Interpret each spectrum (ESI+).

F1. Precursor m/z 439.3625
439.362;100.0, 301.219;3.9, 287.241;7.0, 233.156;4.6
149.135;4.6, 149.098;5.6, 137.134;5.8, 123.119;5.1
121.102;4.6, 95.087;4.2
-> Ion formula C30H47O2+; adduct and structure open. Confidence 0.98. RT = 9.1 min.
Peak formulas, by exact mass: 95.087: C7H11+ | 121.102: C9H13+ | 123.119: C9H15+ | 137.134: C10H17+ | 149.098: C10H13O+ | 149.135: C11H17+ | 233.156: C15H21O2+ | 287.241: C20H31O+ | 301.219: C20H29O2+ | 439.362: precursor

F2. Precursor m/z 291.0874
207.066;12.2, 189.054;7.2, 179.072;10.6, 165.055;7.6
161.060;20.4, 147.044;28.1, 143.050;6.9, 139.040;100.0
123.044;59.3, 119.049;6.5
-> Putatively epicatechin (C15H14O6, [M+H]+): Oc1cc(O)c2c(c1)OC(c1ccc(O)c(O)c1)C(O)C2 The isomer 3`,4,4`,5,7-Pentahydroxyflavan (Oc1cc(O)c2c(c1)OC(c1ccc(O)c(O)c1)CC2O) fits about as well. RT = 1.6 min.
Peak formulas, by exact mass: 119.049: C8H7O+ | 123.044: C7H7O2+ | 139.040: C7H7O3+ | 143.050: C10H7O+ | 147.044: C9H7O2+ | 161.060: C10H9O2+ | 165.055: C9H9O3+ | 179.072: C10H11O3+ | 189.054: C11H9O3+ | 207.066: C11H11O4+

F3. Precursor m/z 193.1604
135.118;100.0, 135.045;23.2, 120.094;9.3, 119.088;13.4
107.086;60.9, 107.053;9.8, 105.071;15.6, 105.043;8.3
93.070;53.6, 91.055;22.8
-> Ion formula C13H21O+; adduct and structure open. Confidence 0.99. RT = 5.3 min.
Peak formulas, by exact mass: 91.055: C7H7+ | 93.070: C7H9+ | 105.071: C8H9+ | 107.086: C8H11+ | 135.118: C10H15+

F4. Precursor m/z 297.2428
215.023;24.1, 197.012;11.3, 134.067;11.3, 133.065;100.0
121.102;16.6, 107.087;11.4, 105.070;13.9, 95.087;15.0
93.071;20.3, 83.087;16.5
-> Ion formula C18H33O3+; adduct and structure open. Confidence 1.00. RT = 5.5 min.
Peak formulas, by exact mass: 83.087: C6H11+ | 93.071: C7H9+ | 95.087: C7H11+ | 105.070: C8H9+ | 107.087: C8H11+ | 121.102: C9H13+ | 133.065: C9H9O+

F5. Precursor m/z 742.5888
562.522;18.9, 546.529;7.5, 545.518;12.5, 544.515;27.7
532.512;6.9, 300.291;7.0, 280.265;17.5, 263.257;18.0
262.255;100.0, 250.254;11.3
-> Ion C42H80NO9+, likely [M+H]+ of C42H79NO9; structure open. Class: Sphingolipids. Confidence 0.98. RT = 10.0 min.
Peak formulas, by exact mass: 250.254: C17H32N+ | 262.255: C18H32N+ | 280.265: C18H34NO+ | 300.291: C18H38NO2+ | 532.512: C35H66NO2+ | 544.515: C36H66NO2+ | 546.529: C36H68NO2+ | 562.522: C36H68NO3+

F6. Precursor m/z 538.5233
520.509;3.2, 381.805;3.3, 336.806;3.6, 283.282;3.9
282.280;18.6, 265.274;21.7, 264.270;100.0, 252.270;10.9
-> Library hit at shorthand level: Cer 18:1;O2/16:0 | C34H67NO3 | [M+H]+. Double-bond positions are not determined. RT = 10.9 min.
Peak formulas, by exact mass: 252.270: C17H34N+ | 264.270: C18H34N+ | 282.280: C18H36NO+

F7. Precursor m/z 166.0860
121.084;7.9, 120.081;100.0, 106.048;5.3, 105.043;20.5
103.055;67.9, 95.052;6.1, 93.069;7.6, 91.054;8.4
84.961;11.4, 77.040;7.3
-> [M+H]+ of Phenylalanine (C9H11NO2); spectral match. NC(Cc1ccccc1)C(=O)O. RT = 0.5 min.
Peak formulas, by exact mass: 91.054: C7H7+ benzyl/tropylium | 93.069: C7H9+ (*Cc1ccccc1) | 103.055: C8H7+ | 120.081: C8H10N+ phenylalanine immonium

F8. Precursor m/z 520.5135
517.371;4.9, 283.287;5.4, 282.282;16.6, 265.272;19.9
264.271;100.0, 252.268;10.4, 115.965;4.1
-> [M+H-H2O]+ of Cer 18:1;O2/16:0, C34H67NO3; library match, given at the level the spectrum supports. RT = 10.9 min.
Peak formulas, by exact mass: 252.268: C17H34N+ | 264.271: C18H34N+ | 282.282: C18H36NO+

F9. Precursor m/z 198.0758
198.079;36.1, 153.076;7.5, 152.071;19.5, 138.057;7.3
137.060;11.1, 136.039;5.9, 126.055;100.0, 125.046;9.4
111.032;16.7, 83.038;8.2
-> Best ion formula, uncertain: C9H12NO4+. Confidence 0.62. RT = 0.4 min.
Peak formulas, by exact mass: 126.055: C6H8NO2+ | 136.039: C7H6NO2+ | 137.060: C8H9O2+ | 138.057: C7H8NO2+ | 152.071: C8H10NO2+

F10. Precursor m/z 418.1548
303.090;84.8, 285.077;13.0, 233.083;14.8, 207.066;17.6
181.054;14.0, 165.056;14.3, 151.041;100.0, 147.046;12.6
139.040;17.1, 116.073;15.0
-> Ion C21H24NO8+, likely [M+H]+ of C21H23NO8; structure open. Class: Flavonoids. Confidence 0.96. RT = 2.4 min.
Peak formulas, by exact mass: 116.073: C5H10NO2+ | 139.040: C7H7O3+ | 147.046: C9H7O2+ | 165.056: C9H9O3+ | 207.066: C11H11O4+ | 233.083: C13H13O4+ | 285.077: C16H13O5+
Chance of each structure for C21H23NO8 [M+H]+: O=C(O)C1CCCN1Cc1c(O)cc(O)c2c1OC(c1ccc(O)c(O)c1)C(O)C2 (in silico) 17% | not listed 83%

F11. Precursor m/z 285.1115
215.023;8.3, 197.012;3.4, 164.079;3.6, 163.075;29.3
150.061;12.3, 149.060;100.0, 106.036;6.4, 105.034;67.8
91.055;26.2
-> Ion C17H17O4+, likely [M+H]+ of C17H16O4; structure open. Confidence 0.99. RT = 5.6 min.
Peak formulas, by exact mass: 91.055: C7H7+ | 105.034: C7H5O+ | 149.060: C9H9O2+ | 163.075: C10H11O2+
Chance of each structure for C17H16O4 [M+H]+: 2-(2-phenylacetyl)oxyethyl benzoate, O=C(Cc1ccccc1)OCCOC(=O)c1ccccc1 46% | not listed 54%

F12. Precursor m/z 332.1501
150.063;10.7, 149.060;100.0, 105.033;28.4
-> C18H18O5, seen as [M+NH4]+; assigned to Diethylene glycol dibenzoate, O=C(OCCOCCOC(=O)c1ccccc1)c1ccccc1. Class: Benzene and substituted derivatives. Confidence 0.97. RT = 0.2 min.
Peak formulas, by exact mass: 105.033: C7H5O+ benzoyl | 149.060: C9H9O2+ (*CCOC(=O)c1ccccc1)
Chance of each structure for C18H18O5 [M+NH4]+: Diethylene glycol dibenzoate, O=C(OCCOCCOC(=O)c1ccccc1)c1ccccc1 97% | not listed 3%

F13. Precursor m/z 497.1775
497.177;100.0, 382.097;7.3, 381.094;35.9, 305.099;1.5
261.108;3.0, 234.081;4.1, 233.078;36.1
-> Ion C25H30NaO9+, likely [M+Na]+ of C25H30O9; structure open. Class: Benzene and substituted derivatives. Confidence 0.92. RT = 5.7 min.
Peak formulas, by exact mass: 233.078: C11H14NaO4+ | 261.108: C13H18NaO4+ | 305.099: C14H18NaO6+ | 381.094: C19H18NaO7+ | 497.177: precursor

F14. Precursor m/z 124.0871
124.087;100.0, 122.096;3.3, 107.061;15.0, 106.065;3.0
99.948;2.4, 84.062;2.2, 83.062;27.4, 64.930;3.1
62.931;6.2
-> Ion formula C6H10N3+; adduct and structure open. Class: Diazines. Confidence 1.00. RT = 12.2 min.
Peak formulas, by exact mass: 83.062: C4H7N2+ | 107.061: C6H7N2+ | 124.087: precursor

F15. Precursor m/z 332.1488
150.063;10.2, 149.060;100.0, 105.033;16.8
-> C18H18O5, seen as [M+NH4]+; assigned to Diethylene glycol dibenzoate, O=C(OCCOCCOC(=O)c1ccccc1)c1ccccc1. Confidence 0.97. RT = 1.2 min.
Peak formulas, by exact mass: 105.033: C7H5O+ benzoyl | 149.060: C9H9O2+ (*CCOC(=O)c1ccccc1)
Chance of each structure for C18H18O5 [M+NH4]+: Diethylene glycol dibenzoate, O=C(OCCOCCOC(=O)c1ccccc1)c1ccccc1 97% | not listed 3%

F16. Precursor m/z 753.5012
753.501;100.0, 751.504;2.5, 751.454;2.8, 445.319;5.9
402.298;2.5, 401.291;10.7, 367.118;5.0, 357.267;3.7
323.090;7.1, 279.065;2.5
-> Not annotated. RT = 8.9 min

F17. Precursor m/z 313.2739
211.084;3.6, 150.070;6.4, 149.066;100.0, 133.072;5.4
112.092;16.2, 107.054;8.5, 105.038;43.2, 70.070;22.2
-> Unassigned. RT = 4.1 min

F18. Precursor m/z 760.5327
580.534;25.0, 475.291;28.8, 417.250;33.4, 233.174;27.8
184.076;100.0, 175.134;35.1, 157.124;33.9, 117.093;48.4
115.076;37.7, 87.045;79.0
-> [M+H]+ of PC O-36:8, C44H74NO7P (rule-based lipid annotation). Sum composition; the individual chains are not resolved. RT = 9.8 min.
Peak formulas, by exact mass: 87.045: C4H7O2+ | 115.076: C6H11O2+ | 117.093: C6H13O2+ | 157.124: C9H17O2+ | 175.134: C9H19O3+ | 233.174: C12H25O4+ | 580.534: C36H70NO4+

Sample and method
Species: Homo sapiens
MS platform: maXis
Preparation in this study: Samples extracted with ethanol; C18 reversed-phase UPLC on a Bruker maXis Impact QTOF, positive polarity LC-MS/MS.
Material: oral cavity swab
Clinical group: healthy late preterm infant
Method: C18 RP-UPLC maXis Impact positive mode
MassIVE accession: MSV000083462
